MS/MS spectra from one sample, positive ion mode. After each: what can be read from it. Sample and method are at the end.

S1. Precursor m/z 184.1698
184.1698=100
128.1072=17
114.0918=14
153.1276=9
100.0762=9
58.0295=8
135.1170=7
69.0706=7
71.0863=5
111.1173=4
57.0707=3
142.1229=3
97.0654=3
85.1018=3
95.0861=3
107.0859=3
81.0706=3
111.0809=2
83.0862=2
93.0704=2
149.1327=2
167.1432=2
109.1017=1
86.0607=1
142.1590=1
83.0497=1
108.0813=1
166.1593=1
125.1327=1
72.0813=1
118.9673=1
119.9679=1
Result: Composition C11H22NO+; not identified further. Eluted at 11.4 min.
Assigned peaks: 57.0707: C4H9+ (C7H13NO lost); 58.0295: C2H4NO+ (C9H18 lost); 69.0706: C5H9+ (C6H13NO lost); 71.0863: C5H11+ (C6H11NO lost); 81.0706: C6H9+ (C5H13NO lost); 83.0497: C5H7O+ (C6H15N lost); 83.0862: C6H11+ (C5H11NO lost); 85.1018: C6H13+ (C5H9NO lost); 86.0607: C4H8NO+ (C7H14 lost); 93.0704: C7H9+ (C4H13NO lost); 95.0861: C7H11+ (C4H11NO lost); 97.0654: C6H9O+ (C5H13N lost); 100.0762: C5H10NO+ (C6H12 lost); 107.0859: C8H11+ (C3H11NO lost); 109.1017: C8H13+ (C3H9NO lost); 111.0809: C7H11O+ (C4H11N lost); 111.1173: C8H15+ (C3H7NO lost); 114.0918: C6H12NO+ (C5H10 lost); 128.1072: C7H14NO+ (C4H8 lost); 135.1170: C10H15+ (CH7NO lost); 142.1229: C8H16NO+ (C3H6 lost); 142.1590: C9H20N+ (C2H2O lost); 149.1327: C11H17+ (H2O + NH3 lost); 153.1276: C10H17O+ (CH5N lost); 166.1593: C11H20N+ (H2O lost); 167.1432: C11H19O+ (NH3 lost); 184.1698: C11H22NO+ precursor

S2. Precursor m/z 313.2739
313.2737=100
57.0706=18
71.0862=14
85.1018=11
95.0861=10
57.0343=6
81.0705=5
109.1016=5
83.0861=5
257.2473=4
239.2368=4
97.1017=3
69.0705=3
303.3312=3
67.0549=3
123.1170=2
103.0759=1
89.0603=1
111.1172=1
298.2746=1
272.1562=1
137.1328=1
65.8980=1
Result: Composition C19H37O3+; not identified further. Likely class: Glycerolipids. Eluted at 11.5 min.
Assigned peaks: 57.0343: C3H5O+; 57.0706: C4H9+; 67.0549: C5H7+; 69.0705: C5H9+; 71.0862: C5H11+; 81.0705: C6H9+; 83.0861: C6H11+; 85.1018: C6H13+; 95.0861: C7H11+; 97.1017: C7H13+; 103.0759: C5H11O2+; 109.1016: C8H13+; 111.1172: C8H15+; 123.1170: C9H15+ (C10H22O3 lost); 137.1328: C10H17+ (C9H20O3 lost); 313.2737: C19H37O3+ precursor

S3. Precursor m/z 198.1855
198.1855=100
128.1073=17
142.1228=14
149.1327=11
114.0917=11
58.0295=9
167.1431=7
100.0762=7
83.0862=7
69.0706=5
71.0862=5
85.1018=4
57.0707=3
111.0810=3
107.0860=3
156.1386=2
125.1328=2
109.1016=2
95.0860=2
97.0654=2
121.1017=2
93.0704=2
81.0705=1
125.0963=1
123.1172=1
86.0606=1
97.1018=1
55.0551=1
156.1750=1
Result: Likely formula C12H23NO ([M+H]+, ion C12H24NO+). Eluted at 11.7 min.
Assigned peaks: 55.0551: C4H7+ (C8H17NO lost); 57.0707: C4H9+ (C8H15NO lost); 58.0295: C2H4NO+ (C10H20 lost); 69.0706: C5H9+ (C7H15NO lost); 71.0862: C5H11+ (C7H13NO lost); 81.0705: C6H9+ (C6H15NO lost); 83.0862: C6H11+ (C6H13NO lost); 85.1018: C6H13+ (C6H11NO lost); 86.0606: C4H8NO+ (C8H16 lost); 93.0704: C7H9+ (C5H15NO lost); 95.0860: C7H11+ (C5H13NO lost); 97.0654: C6H9O+ (C6H15N lost); 97.1018: C7H13+ (C5H11NO lost); 100.0762: C5H10NO+ (C7H14 lost); 107.0860: C8H11+ (C4H13NO lost); 109.1016: C8H13+ (C4H11NO lost); 111.0810: C7H11O+ (C5H13N lost); 114.0917: C6H12NO+ (C6H12 lost); 121.1017: C9H13+ (C3H11NO lost); 123.1172: C9H15+ (C3H9NO lost); 125.0963: C8H13O+ (C4H11N lost); 125.1328: C9H17+ (C3H7NO lost); 128.1073: C7H14NO+ (C5H10 lost); 142.1228: C8H16NO+ (C4H8 lost); 149.1327: C11H17+ (CH7NO lost); 156.1386: C9H18NO+ (C3H6 lost); 156.1750: C10H22N+ (C2H2O lost); 167.1431: C11H19O+ (CH5N lost); 198.1855: C12H24NO+ precursor

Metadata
MS platform: Orbitrap QExactive HF
Preparation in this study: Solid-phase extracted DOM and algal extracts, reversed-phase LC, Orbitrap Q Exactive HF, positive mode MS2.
Run type: pooled QC
Project: DOM Interlab-LCMS 2021 - lab15
Repository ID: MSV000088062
